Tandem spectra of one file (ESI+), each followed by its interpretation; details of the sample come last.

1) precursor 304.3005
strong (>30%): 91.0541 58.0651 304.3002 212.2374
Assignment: [M]+ of C21H38N: Benzododecinium, CCCCCCCCCCCC[N+](C)(C)Cc1ccccc1, or an isomer much like it. Class: Benzene and substituted derivatives. Retention time: 9.3 min.
Candidates for C21H38N [M]+, with the chance of each: Benzododecinium, CCCCCCCCCCCC[N+](C)(C)Cc1ccccc1 (0.97); none of these (0.03)
Peak assignments: 58.0651: C3H8N+; 91.0541: C7H7+; 212.2374: C14H30N+ (C7H8 lost); 304.3002: precursor

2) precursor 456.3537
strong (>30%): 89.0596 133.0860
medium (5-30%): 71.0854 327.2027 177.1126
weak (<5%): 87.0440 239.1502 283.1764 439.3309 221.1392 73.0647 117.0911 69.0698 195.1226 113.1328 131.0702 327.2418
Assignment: Ion C22H50NO8+, likely [M+NH4]+ of C22H46O8; structure open. Retention time: 9.3 min.
Candidates for C22H46O8 [M+NH4]+, with the chance of each: CCCCCCCCOCCOCCOCCOCCOCCOCCOCCO (0.47); CCCCC(CC)COCCOCCOCCOCCOCCOCCOCCO (0.09); none of these (0.44)
Peak assignments: 71.0854: C5H11+; 87.0440: C4H7O2+; 89.0596: C4H9O2+; 133.0860: C6H13O3+; 177.1126: C8H17O4+

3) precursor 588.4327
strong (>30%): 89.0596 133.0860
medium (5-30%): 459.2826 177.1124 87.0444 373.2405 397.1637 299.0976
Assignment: Ion C28H62NO11+, likely [M+NH4]+ of C28H58O11; structure open. Retention time: 9.2 min.
Candidates for C28H58O11 [M+NH4]+, with the chance of each: CCCCCCCCOCCOCCOCCOCCOCCOCCOCCOCCOCCOCCO (0.35); CCCCC(CC)COCCOCCOCCOCCOCCOCCOCCOCCOCCOCCO (0.07); none of these (0.58)
Peak assignments: 87.0444: C4H7O2+; 89.0596: C4H9O2+; 133.0860: C6H13O3+; 177.1124: C8H17O4+; 299.0976: C10H19O10+

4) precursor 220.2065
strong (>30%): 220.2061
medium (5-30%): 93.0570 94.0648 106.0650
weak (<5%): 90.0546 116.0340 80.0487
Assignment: Composition C15H26N+; not identified further. Retention time: 9.1 min.
Peak assignments: 80.0487: C5H6N+; 93.0570: C6H7N+•; 94.0648: C6H8N+; 106.0650: C7H8N+; 220.2061: precursor

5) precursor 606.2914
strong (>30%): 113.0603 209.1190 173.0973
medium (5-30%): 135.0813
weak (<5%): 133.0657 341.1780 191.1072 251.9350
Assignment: Composition C31H44NO11+; not identified further. Class: Benzene and substituted derivatives. Retention time: 8.7 min.
Peak assignments: 113.0603: C6H9O2+; 135.0813: C9H11O+; 209.1190: C15H15N+•

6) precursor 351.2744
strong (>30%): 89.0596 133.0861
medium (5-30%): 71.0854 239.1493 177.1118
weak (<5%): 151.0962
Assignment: Ion C18H39O6+, likely [M+H]+ of C18H38O6; structure open. Class: Organooxygen compounds. Retention time: 9.3 min.
Candidates for C18H38O6 [M+H]+, with the chance of each: 3,6,9,12,15-Pentaoxatricosan-1-ol, CCCCCCCCOCCOCCOCCOCCOCCO (0.50); CCCCCC(CC)OCCOCCOCCOCCOCCO (0.04); none of these (0.46)
Peak assignments: 71.0854: C5H11+; 89.0596: C4H9O2+; 133.0861: C6H13O3+; 151.0962: C6H15O4+; 177.1118: C8H17O4+; 239.1493: C10H23O6+

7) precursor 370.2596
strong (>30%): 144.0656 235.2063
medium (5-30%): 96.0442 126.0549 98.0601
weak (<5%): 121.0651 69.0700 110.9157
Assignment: Composition C20H36NO5+; not identified further. Retention time: 8.8 min.
Peak assignments: 69.0700: C5H9+; 96.0442: C5H6NO+; 98.0601: C5H8NO+; 121.0651: C8H9O+; 126.0549: C6H8NO2+; 144.0656: C6H10NO3+; 235.2063: C16H27O+

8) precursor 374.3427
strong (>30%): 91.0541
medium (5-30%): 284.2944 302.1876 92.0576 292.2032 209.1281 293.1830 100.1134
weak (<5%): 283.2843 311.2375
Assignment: Composition C25H44NO+; not identified further. Retention time: 9.2 min.
Candidates for C25H43NO [M+H]+, with the chance of each: n-benzyloctadecanamide, CCCCCCCCCCCCCCCCCC(=O)NCc1ccccc1 (0.41); none of these (0.59)
Peak assignments: 91.0541: C7H7+; 284.2944: C18H38NO+ (C7H6 lost)

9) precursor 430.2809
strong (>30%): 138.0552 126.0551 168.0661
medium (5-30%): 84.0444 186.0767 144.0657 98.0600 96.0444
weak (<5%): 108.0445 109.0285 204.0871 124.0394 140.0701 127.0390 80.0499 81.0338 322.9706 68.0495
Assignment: Composition C22H40NO7+; not identified further. Class: Organooxygen compounds. Retention time: 9.2 min.
Candidates for C22H41NO8 [M+H-H2O]+, with the chance of each: CCCCCCCCCCCC(O)CC(=O)OC1C(O)C(CO)OC(O)C1NC(C)=O (0.09); none of these (0.91)
Peak assignments: 84.0444: C4H6NO+; 96.0444: C5H6NO+; 98.0600: C5H8NO+; 108.0445: C6H6NO+; 109.0285: C6H5O2+; 126.0551: C6H8NO2+; 138.0552: C7H8NO2+; 144.0657: C6H10NO3+; 168.0661: C8H10NO3+; 186.0767: C8H12NO4+; 204.0871: C8H14NO5+

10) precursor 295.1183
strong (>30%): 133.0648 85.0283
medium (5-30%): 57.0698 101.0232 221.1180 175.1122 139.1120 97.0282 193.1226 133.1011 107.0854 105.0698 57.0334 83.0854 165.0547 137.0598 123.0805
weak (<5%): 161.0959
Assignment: Composition C15H19O6+; not identified further. Retention time: 9.2 min.
Peak assignments: 57.0334: C3H5O+; 57.0698: C4H9+; 83.0854: C6H11+; 85.0283: C4H5O2+; 97.0282: C5H5O2+; 101.0232: C4H5O3+; 105.0698: C8H9+; 107.0854: C8H11+; 123.0805: C8H11O+; 133.0648: C9H9O+; 133.1011: C10H13+; 137.0598: C8H9O2+; 139.1120: C9H15O+; 161.0959: C11H13O+; 165.0547: C9H9O3+; 175.1122: C12H15O+; 193.1226: C12H17O2+; 221.1180: C13H17O3+ (C2H2O3 lost)

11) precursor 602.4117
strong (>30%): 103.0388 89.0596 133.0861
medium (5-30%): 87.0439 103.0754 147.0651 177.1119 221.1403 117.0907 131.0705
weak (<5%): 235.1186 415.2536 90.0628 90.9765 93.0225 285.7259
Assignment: Ion C28H60NO12+, likely [M+NH4]+ of C28H56O12; structure open. Class: Carboxylic acids and derivatives. Retention time: 9.4 min.
Candidates for C28H56O12 [M+NH4]+, with the chance of each: CCCCCCCCOCCOCCOCCOCCOCCOCCOCCOCCOCCOCC(=O)O (0.43); CCCCOCCOCCOCCOCCOCCOCCOCCOCCOCCOCC(=O)OC(C)(C)C (0.08); none of these (0.49)
Peak assignments: 87.0439: C4H7O2+; 89.0596: C4H9O2+; 103.0388: C4H7O3+; 103.0754: C5H11O2+; 117.0907: C6H13O2+; 131.0705: C6H11O3+; 133.0861: C6H13O3+; 147.0651: C6H11O4+; 177.1119: C8H17O4+; 415.2536: C18H39O10+

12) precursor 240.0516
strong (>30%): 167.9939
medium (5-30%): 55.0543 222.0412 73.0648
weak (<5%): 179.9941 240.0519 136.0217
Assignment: Ion C11H14NOS2+, likely [M+H]+ of C11H13NOS2; structure open. Class: Benzothiazoles. Retention time: 8.6 min.
Candidates for C11H13NOS2 [M+H]+, with the chance of each: 3-(1,3-benzothiazol-2-ylsulfanyl)butan-2-ol, CC(O)C(C)Sc1nc2ccccc2s1 (0.23); 1-(1,3-benzothiazol-2-ylsulfanyl)butan-2-ol, CCC(O)CSc1nc2ccccc2s1 (0.16); 4-(1,3-benzothiazol-2-ylsulfanyl)butan-2-ol, CC(O)CCSc1nc2ccccc2s1 (0.05); none of these (0.56)
Peak assignments: 55.0543: C4H7+; 73.0648: C4H9O+; 167.9939: C7H6NS2+ (C4H8O lost); 179.9941: C8H6NS2+ (C3H8O lost); 222.0412: C11H12NS2+ (H2O lost); 240.0519: precursor

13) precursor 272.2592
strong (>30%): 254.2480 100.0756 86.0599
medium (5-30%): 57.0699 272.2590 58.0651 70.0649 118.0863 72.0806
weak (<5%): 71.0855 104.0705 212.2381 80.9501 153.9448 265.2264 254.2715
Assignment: Composition C16H34NO2+; not identified further. Retention time: 8.5 min.
Peak assignments: 57.0699: C4H9+; 58.0651: C3H8N+; 70.0649: C4H8N+; 71.0855: C5H11+; 72.0806: C4H10N+; 86.0599: C4H8NO+; 100.0756: C5H10NO+; 118.0863: C5H12NO2+; 254.2480: C16H32NO+ (H2O lost); 272.2590: precursor

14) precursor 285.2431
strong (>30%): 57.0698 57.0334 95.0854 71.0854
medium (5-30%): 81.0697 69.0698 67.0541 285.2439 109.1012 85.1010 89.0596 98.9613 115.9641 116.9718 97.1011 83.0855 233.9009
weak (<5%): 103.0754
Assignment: Composition C17H33O3+; not identified further. Retention time: 9.4 min.
Peak assignments: 57.0334: C3H5O+; 57.0698: C4H9+; 67.0541: C5H7+; 69.0698: C5H9+; 71.0854: C5H11+; 81.0697: C6H9+; 83.0855: C6H11+; 85.1010: C6H13+; 95.0854: C7H11+; 97.1011: C7H13+; 103.0754: C5H11O2+; 109.1012: C8H13+; 285.2439: precursor

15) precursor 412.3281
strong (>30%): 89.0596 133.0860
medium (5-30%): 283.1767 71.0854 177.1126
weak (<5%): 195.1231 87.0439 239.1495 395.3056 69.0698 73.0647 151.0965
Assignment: Ion C20H46NO7+, likely [M+NH4]+ of C20H42O7; structure open. Retention time: 9.3 min.
Candidates for C20H42O7 [M+NH4]+, with the chance of each: CCCCCCCCOCCOCCOCCOCCOCCOCCO (0.47); CCCCC(CC)COCCOCCOCCOCCOCCOCCO (0.04); none of these (0.49)
Peak assignments: 71.0854: C5H11+; 89.0596: C4H9O2+; 133.0860: C6H13O3+; 177.1126: C8H17O4+

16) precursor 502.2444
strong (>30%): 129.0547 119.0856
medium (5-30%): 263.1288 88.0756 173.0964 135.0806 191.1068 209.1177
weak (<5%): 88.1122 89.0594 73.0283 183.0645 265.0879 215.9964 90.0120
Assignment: Ion C27H36NO8+, likely [M+NH4]+ of C27H32O8; structure open. Class: Benzene and substituted derivatives. Retention time: 9.2 min.
Candidates for C27H32O8 [M+NH4]+, with the chance of each: C=CC(=O)OCC(O)COc1ccc(C(C)(C)c2ccc(OCC(O)COC(=O)C=C)cc2)cc1 (0.45); C=CC(=O)OCC(O)COc1ccccc1C(C)(C)c1ccccc1OCC(O)COC(=O)C=C (0.05); none of these (0.50)
Peak assignments: 119.0856: C9H11+; 129.0547: C6H9O3+; 135.0806: C9H11O+; 173.0964: C12H13O+; 191.1068: C12H15O2+; 209.1177: C12H17O3+

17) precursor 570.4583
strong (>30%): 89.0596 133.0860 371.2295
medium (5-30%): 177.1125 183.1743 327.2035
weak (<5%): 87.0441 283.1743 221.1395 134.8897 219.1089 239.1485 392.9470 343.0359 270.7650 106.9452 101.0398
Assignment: Ion C29H64NO9+, likely [M+NH4]+ of C29H60O9; structure open. Retention time: 9.3 min.
Candidates for C29H60O9 [M+NH4]+, with the chance of each: CCCCCCCCCCCC(C)OCCOCCOCCOCCOCCOCCOCCOCCO (0.26); CCCCCCCCCCCCCOCCOCCOCCOCCOCCOCCOCCOCCO (0.14); CCCCCCCCCCC(CC)OCCOCCOCCOCCOCCOCCOCCOCCO (in silico) (0.04); CCCCCCC(CCCCCC)OCCOCCOCCOCCOCCOCCOCCOCCO (in silico) (0.03); none of these (0.53)
Peak assignments: 87.0441: C4H7O2+; 89.0596: C4H9O2+; 133.0860: C6H13O3+; 177.1125: C8H17O4+; 183.1743: C12H23O+; 283.1743: C12H27O7+

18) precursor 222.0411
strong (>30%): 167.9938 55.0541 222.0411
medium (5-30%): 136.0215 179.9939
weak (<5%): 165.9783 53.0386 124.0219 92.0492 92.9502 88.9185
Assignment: Composition C11H12NS2+; not identified further. Class: Benzothiazoles. Retention time: 8.6 min.
Peak assignments: 55.0541: C4H7+; 136.0215: C7H6NS+ (C4H6S lost); 167.9938: C7H6NS2+ (C4H6 lost); 179.9939: C8H6NS2+ (C3H6 lost); 222.0411: precursor

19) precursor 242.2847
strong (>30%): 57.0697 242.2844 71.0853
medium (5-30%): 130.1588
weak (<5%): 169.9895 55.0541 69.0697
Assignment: Composition C16H36N+; not identified further. Class: Organonitrogen compounds. Retention time: 8.6 min.
Peak assignments: 57.0697: C4H9+; 71.0853: C5H11+; 130.1588: C8H20N+; 242.2844: precursor

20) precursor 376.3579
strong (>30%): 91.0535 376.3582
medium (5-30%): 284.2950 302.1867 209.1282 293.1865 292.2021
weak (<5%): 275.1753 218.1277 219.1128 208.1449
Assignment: Composition C25H46NO+; not identified further. Retention time: 8.9 min.
Candidates for C25H46NO [M]+, with the chance of each: benzyl-(2-hydroxyhexadecyl)-dimethylazanium, CCCCCCCCCCCCCCC(O)C[N+](C)(C)Cc1ccccc1 (0.12); C[N+](C)(CCCCCCCCCCCCCCCCO)Cc1ccccc1 (in silico) (0.09); none of these (0.79)
Peak assignments: 91.0535: C7H7+; 284.2950: C18H38NO+ (C7H8 lost); 376.3582: precursor

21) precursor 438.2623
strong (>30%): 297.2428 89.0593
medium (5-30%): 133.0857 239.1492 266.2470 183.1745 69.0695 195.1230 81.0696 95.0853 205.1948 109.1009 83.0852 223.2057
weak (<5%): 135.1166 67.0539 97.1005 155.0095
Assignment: Lipid: LPE 15:1 (C20H40NO7P, [M+H]+). Retention time: 9.4 min.
Peak assignments: 67.0539: C5H7+; 69.0695: C5H9+; 81.0696: C6H9+; 83.0852: C6H11+; 89.0593: C4H9O2+; 95.0853: C7H11+; 97.1005: C7H13+; 109.1009: C8H13+; 133.0857: C6H13O3+; 135.1166: C10H15+; 155.0095: C3H8O5P+; 183.1745: C12H23O+; 205.1948: C15H25+; 223.2057: C15H27O+; 266.2470: C17H32NO+; 297.2428: C18H33O3+

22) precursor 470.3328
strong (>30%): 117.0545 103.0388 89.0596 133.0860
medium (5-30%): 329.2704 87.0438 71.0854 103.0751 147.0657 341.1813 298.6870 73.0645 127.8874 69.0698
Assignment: Ion C22H48NO9+, likely [M+NH4]+ of C22H44O9; structure open. Class: Carboxylic acids and derivatives. Retention time: 9.4 min.
Peak assignments: 69.0698: C5H9+; 71.0854: C5H11+; 73.0645: C4H9O+; 87.0438: C4H7O2+; 89.0596: C4H9O2+; 103.0388: C4H7O3+; 103.0751: C5H11O2+; 117.0545: C5H9O3+; 133.0860: C6H13O3+; 147.0657: C6H11O4+; 341.1813: C14H29O9+

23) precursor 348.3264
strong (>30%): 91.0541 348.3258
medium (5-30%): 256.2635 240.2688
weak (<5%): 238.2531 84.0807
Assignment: Composition C23H42NO+; not identified further. Retention time: 8.5 min.
Peak assignments: 91.0541: C7H7+; 240.2688: C16H34N+; 256.2635: C16H34NO+ (C7H8 lost); 348.3258: precursor

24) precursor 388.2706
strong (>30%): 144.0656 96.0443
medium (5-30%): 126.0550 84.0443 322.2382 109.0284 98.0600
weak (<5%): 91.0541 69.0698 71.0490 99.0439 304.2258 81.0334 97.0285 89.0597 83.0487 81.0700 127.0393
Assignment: Composition C20H38NO6+; not identified further. Retention time: 8.8 min.
Peak assignments: 84.0443: C4H6NO+; 96.0443: C5H6NO+; 98.0600: C5H8NO+; 109.0284: C6H5O2+; 126.0550: C6H8NO2+; 144.0656: C6H10NO3+; 322.2382: C19H32NO3+ (CH6O3 lost)

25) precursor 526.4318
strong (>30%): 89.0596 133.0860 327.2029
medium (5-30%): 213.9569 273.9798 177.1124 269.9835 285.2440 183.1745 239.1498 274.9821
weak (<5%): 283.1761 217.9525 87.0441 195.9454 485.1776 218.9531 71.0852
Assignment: Ion C27H60NO8+, likely [M+NH4]+ of C27H56O8; structure open. Retention time: 9.3 min.
Candidates for C27H56O8 [M+NH4]+, with the chance of each: CCCCCCCCCCCCCOCCOCCOCCOCCOCCOCCOCCO (0.19); CCCCCCCCCCCC(C)OCCOCCOCCOCCOCCOCCOCCO (in silico) (0.10); none of these (0.71)
Peak assignments: 183.1745: C12H23O+

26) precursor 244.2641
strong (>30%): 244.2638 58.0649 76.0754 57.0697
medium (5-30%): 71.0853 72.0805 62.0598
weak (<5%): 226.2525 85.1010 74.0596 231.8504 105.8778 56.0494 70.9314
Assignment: Ion C15H34NO+, likely [M+H]+ of C15H33NO; structure open. Retention time: 8.5 min.
Peak assignments: 57.0697: C4H9+; 58.0649: C3H8N+; 62.0598: C2H8NO+; 71.0853: C5H11+; 72.0805: C4H10N+; 76.0754: C3H10NO+; 226.2525: C15H32N+ (H2O lost); 244.2638: precursor

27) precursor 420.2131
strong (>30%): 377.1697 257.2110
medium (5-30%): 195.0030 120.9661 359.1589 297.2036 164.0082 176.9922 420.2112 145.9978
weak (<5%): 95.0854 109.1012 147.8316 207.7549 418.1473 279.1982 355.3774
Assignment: [M+Na]+ of LPE 12:0, C17H36NO7P. Retention time: 8.7 min.
Peak assignments: 95.0854: C7H11+; 145.9978: C2H6NNaO3P+; 164.0082: C2H8NNaO4P+; 176.9922: C3H7NaO5P+; 195.0030: C3H9NaO6P+; 257.2110: C15H29O3+; 297.2036: C15H30NaO4+; 359.1589: C15H29NaO6P+ (C2H7NO lost); 377.1697: C15H31NaO7P+ (C2H5N lost); 420.2112: precursor

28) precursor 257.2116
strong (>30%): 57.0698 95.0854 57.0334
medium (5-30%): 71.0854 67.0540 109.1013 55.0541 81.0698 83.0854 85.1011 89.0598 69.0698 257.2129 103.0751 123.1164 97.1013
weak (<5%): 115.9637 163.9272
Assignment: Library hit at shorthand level: MG 12:0 | C15H30O4 | [M+H-H2O]+. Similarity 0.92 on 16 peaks. Retention time: 8.5 min.
Peak assignments: 55.0541: C4H7+; 57.0334: C3H5O+; 57.0698: C4H9+; 67.0540: C5H7+; 69.0698: C5H9+; 71.0854: C5H11+; 81.0698: C6H9+; 83.0854: C6H11+; 85.1011: C6H13+; 95.0854: C7H11+; 97.1013: C7H13+; 103.0751: C5H11O2+; 109.1013: C8H13+; 123.1164: C9H15+; 257.2129: precursor

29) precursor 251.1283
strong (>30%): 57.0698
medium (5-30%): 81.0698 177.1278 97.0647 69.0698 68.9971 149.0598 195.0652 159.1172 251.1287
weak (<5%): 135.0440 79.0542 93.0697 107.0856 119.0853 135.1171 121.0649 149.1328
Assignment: Ion C14H19O4+, likely [M+H]+ of C14H18O4; structure open. Retention time: 9.3 min.
Candidates for C14H18O4 [M+H]+, with the chance of each: 3,6-ditert-butylfuro[3,2-b]furan-2,5-dione, CC(C)(C)C1=C2OC(=O)C(C(C)(C)C)=C2OC1=O (0.10); 1,4-ditert-butylfuro[3,4-c]furan-3,6-dione, CC(C)(C)C1=C2C(=O)OC(C(C)(C)C)=C2C(=O)O1 (0.07); C=CC1(C)COC(=O)C12OC(C(C)CC)=CC2=O (0.06); none of these (0.77)
Peak assignments: 57.0698: C4H9+; 68.9971: C3HO2+; 69.0698: C5H9+; 79.0542: C6H7+; 81.0698: C6H9+; 93.0697: C7H9+; 97.0647: C6H9O+; 135.0440: C8H7O2+; 149.0598: C9H9O2+; 159.1172: C12H15+ (C2H4O4 lost); 177.1278: C12H17O+ (C2H2O3 lost); 195.0652: C10H11O4+ (C4H8 lost); 251.1287: precursor

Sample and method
Species: Escherichia coli
Mass spectrometer: Orbitrap ID-X
Extract: methanol pellet extraction
Medium: M9
Method: Orbitrap ID-X LC-MS/MS
Project: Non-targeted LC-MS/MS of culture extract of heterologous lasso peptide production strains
